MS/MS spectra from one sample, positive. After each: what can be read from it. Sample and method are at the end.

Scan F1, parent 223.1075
DOMINANT, over 50%:
120.0808 [C8H10N+ phenylalanine immonium]
MAJOR, 20 to 50%:
166.0862 [C9H12NO2+ from *NC(Cc1ccccc1)C(=O)O]
MINOR, 5 to 20%:
177.1022 [C10H13N2O+]
TRACE, up to 5%:
121.0839 131.0489 [C9H7O+] 149.0599 [C9H9O2+ from *C(Cc1ccccc1)C(=O)O] 223.1082 [C11H15N2O3+ precursor]
Best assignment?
[M+H]+ of Glycyl-L-phenylalanine (C11H14N2O3); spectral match. NCC(=O)NC(Cc1ccccc1)C(=O)O. RT = 0.9 min

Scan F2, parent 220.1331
DOMINANT, over 50%:
149.0597 [C9H9O2+] 220.1333 [C13H18NO2+ precursor]
MAJOR, 20 to 50%:
72.0810 [C4H10N+] 121.0647 [C8H9O+]
TRACE, up to 5%:
55.0548 90.0549 107.0491 [C7H7O+] 150.0636
Identity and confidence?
The ion is C13H18NO2+. RT = 0.9 min

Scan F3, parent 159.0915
DOMINANT, over 50%:
132.0807 [C9H10N+] 159.0917 [C10H11N2+ precursor]
MINOR, 5 to 20%:
130.0651 [C9H8N+] 142.0652 [C10H8N+]
TRACE, up to 5%:
72.9374 113.9638 115.0542 [C9H7+] 117.0574 118.0653 131.9740 133.0843
What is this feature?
Likely formula C10H10N2 ([M+H]+, ion C10H11N2+). RT = 0.9 min.
Possible structures for C10H10N2 [M+H]+ (probability): 1,2,3,4-tetrahydropyrrolo[2,3-b]indole, c1ccc2c3c([nH]c2c1)NCC3 0.15; none of these 0.85

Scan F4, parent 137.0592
DOMINANT, over 50%:
137.0596 [C8H9O2+ precursor]
MINOR, 5 to 20%:
67.0546 [C5H7+] 79.0544 [C6H7+] 81.0699 [C6H9+] 91.0542 [C7H7+] 96.0442 109.0649 [C7H9O+] 119.0494 [C8H7O+] 122.0362 [C7H6O2+•]
TRACE, up to 5%:
55.0182 [C3H3O+] 56.9087 65.0387 68.9974 [C3HO2+] 69.0337 [C4H5O+] 70.9421 78.9498 81.0336 [C5H5O+] 92.0575 93.0697 [C7H9+] 94.0413 [C6H6O+•] 94.0651 95.0489 [C6H7O+] 95.0854 107.0487 [C7H7O+] 108.0443 108.0809 109.1009 110.0600 114.9708 118.0649 119.0860 120.0448 127.0391
Identity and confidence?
The ion is C8H9O2+. Possibly formed in the source. RT = 0.9 min

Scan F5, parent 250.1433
DOMINANT, over 50%:
137.0596 [C8H9O2+] 250.1436 [C14H20NO3+ precursor]
MAJOR, 20 to 50%:
72.0810 [C4H10N+] 179.0702 [C10H11O3+]
MINOR, 5 to 20%:
138.0525
TRACE, up to 5%:
55.0546 70.0654 112.0757 114.0913 138.0632 154.0836
Which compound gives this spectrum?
The ion is C14H20NO3+. RT = 0.9 min

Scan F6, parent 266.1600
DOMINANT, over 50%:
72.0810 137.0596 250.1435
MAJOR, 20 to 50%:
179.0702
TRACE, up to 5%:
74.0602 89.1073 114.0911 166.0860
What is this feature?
Unknown. RT = 0.9 min

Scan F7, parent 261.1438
DOMINANT, over 50%:
86.0965 [C5H12N+] 132.1017 [C6H14NO2+]
MAJOR, 20 to 50%:
84.0445 [C4H6NO+] 150.0578 167.0814
MINOR, 5 to 20%:
56.0499 [C3H6N+] 84.0809 95.0604 102.0548 [C4H8NO2+] 104.0533 112.0867 130.0496 [C5H8NO3+] 133.0314 198.1127 [C10H16NO3+] 213.0870 244.1186 [C11H18NO5+]
TRACE, up to 5%:
69.0455 87.0444 87.0996 88.0168 120.1059 171.2210 192.0332 198.9605 208.0973 217.0655
Best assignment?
[M+H]+ of C11H20N2O5. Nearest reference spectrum gamma-Glutamylleucine, CC(C)CC(NC(=O)CCC(N)C(=O)O)C(=O)O; the fit is partial, so an isomer is as likely. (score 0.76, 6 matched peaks). RT = 1.0 min

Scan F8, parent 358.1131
DOMINANT, over 50%:
151.0389 [C8H7O3+] 179.0338 [C9H7O4+]
MAJOR, 20 to 50%:
70.0654 [C4H8N+] 150.0549 [C8H8NO2+] 178.0498 [C9H8NO3+] 196.0603 [C9H10NO4+]
MINOR, 5 to 20%:
60.0448 [C2H6NO+] 79.0544 [C6H7+] 86.0964 [C5H12N+] 106.0651 [C7H8N+] 107.0491 [C7H7O+] 122.0600 [C7H8NO+] 132.0443 [C8H6NO+] 132.1018 [C6H14NO2+] 134.0365 134.0599 [C8H8NO+] 136.0392 [C7H6NO2+] 138.0547 [C7H8NO2+] 152.0706 [C8H10NO2+] 160.0393 [C9H6NO2+] 161.0233 [C9H5O3+] 181.0971 182.0447 [C8H8NO4+] 220.0605 [C11H10NO4+] 238.0709 [C11H12NO5+] 245.1129
TRACE, up to 5%:
84.0446 [C4H6NO+] 96.0444 [C5H6NO+] 123.0438 [C7H7O2+] 135.0443 [C8H7O2+] 180.0370 192.0651 [C10H10NO3+] 197.0443 [C9H9O5+] 208.1080 209.0921 358.1131 [C15H20NO9+ precursor]
Best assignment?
The ion is C15H20NO9+. Likely class: Carboxylic acids and derivatives. RT = 1.0 min

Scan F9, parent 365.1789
DOMINANT, over 50%:
252.0952 [C9H15N3NaO4+] 365.1799 [C15H26N4NaO5+ precursor]
MAJOR, 20 to 50%:
155.0428 [C4H8N2NaO3+] 234.0846 [C9H13N3NaO3+]
MINOR, 5 to 20%:
110.0716 [C5H8N3+] 223.1558 [C11H19N4O+] 251.1495 [C12H19N4O2+] 347.1689 [C15H24N4NaO4+]
TRACE, up to 5%:
70.0655 [C4H8N+] 101.8642 152.0705 156.0767 158.1557 329.1565
Annotation?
Likely formula C15H26N4O5 ([M+Na]+, ion C15H26N4NaO5+). RT = 1.0 min

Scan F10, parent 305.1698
DOMINANT, over 50%:
100.0756 [C5H10NO+] 146.0811 [C6H12NO3+]
MAJOR, 20 to 50%:
259.1649 [C12H23N2O4+]
MINOR, 5 to 20%:
82.0652 [C5H8N+] 84.0809 [C5H10N+] 86.0964 116.0706 132.1018 287.1599 [C13H23N2O5+] 305.1707 [C13H25N2O6+ precursor]
TRACE, up to 5%:
58.0656 85.0285 101.0790 125.0595 128.0705 [C6H10NO2+] 130.0862 156.0655 [C7H10NO3+] 158.1176 169.1337 [C9H17N2O+] 213.1594 [C11H21N2O2+] 215.1391 [C10H19N2O3+] 241.1546 [C12H21N2O3+]
Identity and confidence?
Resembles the [M+H]+ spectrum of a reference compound (CC(NC(C(=O)O)C(C)O)C(=O)O, m/z 192.0866); the precursor differs by +C6H11NO. (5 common, 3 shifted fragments) That gives C13H24N2O6 ([M+H]+). The scaffold is a hypothesis. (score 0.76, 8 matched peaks). RT = 1.0 min

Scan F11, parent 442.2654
DOMINANT, over 50%:
70.0654 [C4H8N+] 169.1334 [C9H17N2O+] 197.1284 [C10H17N2O2+]
MAJOR, 20 to 50%:
72.0811 [C4H10N+] 86.0966 [C5H12N+] 183.1491 [C10H19N2O+] 211.1441 [C11H19N2O2+] 329.1820 [C14H25N4O5+] 442.2664 [C20H36N5O6+ precursor]
MINOR, 5 to 20%:
133.0609 [C4H9N2O3+] 232.1287 [C9H18N3O4+] 310.2127 [C16H28N3O3+]
TRACE, up to 5%:
98.0601 [C5H8NO+] 110.0710 215.1390 223.0189 312.1548 [C14H22N3O5+] 317.3325 410.4043
What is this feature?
Likely formula C20H35N5O6 ([M+H]+, ion C20H36N5O6+). RT = 1.0 min.
Possible structures for C20H35N5O6 [M+H]+ (probability): CCC(C)C(N)C(=O)N1CCCC1C(=O)NC(C(=O)NC(CC(N)=O)C(=O)O)C(C)C (in silico) 0.06; CC(C)CC(N)C(=O)N1CCCC1C(=O)NC(C(=O)NC(CC(N)=O)C(=O)O)C(C)C (in silico) 0.06; none of these 0.88

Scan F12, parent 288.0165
DOMINANT, over 50%:
162.0551 [C9H8NO2+] 242.0117 [C9H8NO5S+]
MINOR, 5 to 20%:
70.0654 84.0808 116.0707 261.0537
TRACE, up to 5%:
72.0809 86.0966 125.0167 127.0864 128.0705 128.0899 130.0867 144.1017 155.0823 270.0055 279.0665
Annotation?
Likely formula C10H9NO7S ([M+H]+, ion C10H10NO7S+). RT = 1.0 min.
Possible structures for C10H9NO7S [M+H]+ (probability): O=C(O)CC1C(=O)Nc2ccc(OS(=O)(=O)O)cc21 (in silico) 0.14; none of these 0.86

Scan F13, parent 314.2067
DOMINANT, over 50%:
110.0713 [C5H8N3+] 314.2068 [C15H28N3O4+ precursor]
MAJOR, 20 to 50%:
268.2017 [C14H26N3O2+]
MINOR, 5 to 20%:
95.0603 [C5H7N2+] 112.0869 [C5H10N3+] 156.0767 [C6H10N3O2+] 209.0264
TRACE, up to 5%:
70.0654 71.0492 71.0857 [C5H11+] 81.0700 83.0605 [C4H7N2+] 86.0964 88.0392 149.0055 240.1827 253.1904 269.1850 269.2060 270.2170 [C14H28N3O2+]
What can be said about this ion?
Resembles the [M+H]+ spectrum of a known compound (CCCCCC(CC)NC(Cc1cnc[nH]1)C(=O)O, m/z 268.2020); the precursor differs by +CH2O2. 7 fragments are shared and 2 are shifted. Formula C15H27N3O4, [M+H]+. The formula is firmer than the structure. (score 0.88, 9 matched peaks). RT = 1.0 min

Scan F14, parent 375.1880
DOMINANT, over 50%:
70.0654 [C4H8N+] 72.0811 [C4H10N+] 86.0965 [C5H12N+] 127.0501 [C5H7N2O2+] 132.1021 [C6H14NO2+] 203.1389 [C9H19N2O3+] 217.0822 [C8H13N2O5+]
MAJOR, 20 to 50%:
84.0806 [C5H10N+] 102.0548 [C4H8NO2+] 173.0554 [C6H9N2O4+] 244.0927 [C9H14N3O5+] 245.0767 [C9H13N2O6+] 311.1707 [C14H23N4O4+]
MINOR, 5 to 20%:
55.0548 [C4H7+] 56.0499 [C3H6N+] 84.0444 [C4H6NO+] 108.0625 116.0704 [C5H10NO2+] 126.0550 [C6H8NO2+] 130.0497 [C5H8NO3+] 136.0753 [C8H10NO+] 141.0661 [C6H9N2O2+] 143.1167 145.0602 [C5H9N2O3+] 159.0764 [C6H11N2O3+] 178.0491 [C9H8NO3+] 179.0339 [C9H7O4+] 181.0971 [C9H13N2O2+] 182.0459 187.0717 [C7H11N2O4+] 213.1225 [C10H17N2O3+] 243.1351 261.1239 [C14H17N2O3+] 277.7704 309.1797 357.1792
Which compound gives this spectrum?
Likely formula C15H26N4O7 ([M+H]+, ion C15H27N4O7+). RT = 1.0 min

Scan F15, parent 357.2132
DOMINANT, over 50%:
70.0654 [C4H8N+] 86.0965 [C5H12N+] 132.1019 [C6H14NO2+] 179.0338 [C9H7O4+] 181.0970 [C9H13N2O2+] 209.0922 [C10H13N2O3+] 339.2025 [C16H27N4O4+]
MAJOR, 20 to 50%:
83.0605 [C4H7N2+] 151.0389 [C8H7O3+] 180.1131 [C9H14N3O+] 208.1079 [C10H14N3O2+]
MINOR, 5 to 20%:
60.0448 [C2H6NO+] 84.0445 [C4H6NO+] 129.1022 [C6H13N2O+] 134.0600 [C8H8NO+] 150.0550 [C8H8NO2+] 178.0497 [C9H8NO3+] 182.0446 [C8H8NO4+] 196.0603 [C9H10NO4+] 220.0615 226.1181 [C10H16N3O3+] 229.1550 [C11H21N2O3+] 238.0711 245.1128 [C10H17N2O5+]
TRACE, up to 5%:
72.0809 84.0808 106.0653 107.0493 116.0702 122.0598 135.0443 136.0390 152.0713 298.0909 311.1713 340.2068
What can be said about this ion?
Likely formula C16H28N4O5 ([M+H]+, ion C16H29N4O5+). RT = 1.1 min

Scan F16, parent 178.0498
DOMINANT, over 50%:
178.0497 [C9H8NO3+ precursor]
MAJOR, 20 to 50%:
160.0394 [C9H6NO2+]
MINOR, 5 to 20%:
104.0493 [C7H6N+] 119.0491 [C8H7O+] 132.0805 136.0396 [C7H6NO2+] 145.0285
TRACE, up to 5%:
58.0656 79.0543 [C6H7+] 90.0267 95.0493 [C6H7O+] 107.0856 117.0333 [C8H5O+] 119.0852 120.0805 120.1361 132.0441 [C8H6NO+] 136.0757 149.0410 149.0597 150.0549 [C8H8NO2+] 155.9743
What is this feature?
The ion is C9H8NO3+. RT = 1.1 min

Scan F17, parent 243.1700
DOMINANT, over 50%:
243.1703 [C12H23N2O3+ precursor]
MAJOR, 20 to 50%:
165.1387 [C10H17N2+] 225.1595 [C12H21N2O2+]
MINOR, 5 to 20%:
70.0654 [C4H8N+] 84.0808 [C5H10N+] 86.0962 [C5H12N+] 151.1230 [C9H15N2+] 195.1488 [C11H19N2O+] 207.1485 [C12H19N2O+]
TRACE, up to 5%:
72.0811 [C4H10N+] 82.0864 84.0444 [C4H6NO+] 110.0712 118.0400 125.0294 129.1023 [C6H13N2O+] 179.1543 [C11H19N2+] 181.1335 [C10H17N2O+] 196.9872 197.1284 [C10H17N2O2+] 225.1244
Identity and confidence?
The ion is C12H23N2O3+. RT = 1.1 min

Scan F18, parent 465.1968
DOMINANT, over 50%:
70.0654 [C4H8N+]
MAJOR, 20 to 50%:
136.0757 [C8H10NO+] 213.0877 [C9H13N2O4+] 302.1341 [C12H20N3O6+]
MINOR, 5 to 20%:
69.0618 106.9654 110.0710 [C5H8N3+] 140.9854 152.8602 185.0923 [C8H13N2O3+] 233.1294 [C13H17N2O2+] 261.1236 [C14H17N2O3+] 278.9278
TRACE, up to 5%:
55.0375 57.0615
What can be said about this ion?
Likely formula C21H28N4O8 ([M+H]+, ion C21H29N4O8+). RT = 1.1 min.
Possible structures for C21H28N4O8 [M+H]+ (probability): CC(NC(=O)C(CC(=O)O)NC(=O)C1CCCN1C(=O)C(N)Cc1ccc(O)cc1)C(=O)O (in silico) 0.19; none of these 0.81

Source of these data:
Species: Homo sapiens
MS platform: Q Exactive
Preparation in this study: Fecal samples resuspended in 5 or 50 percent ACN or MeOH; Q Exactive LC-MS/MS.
Sample metadata: material: feces; extract: 5% methanol
Dataset: Fecal characterization test dataset
Tags: feces
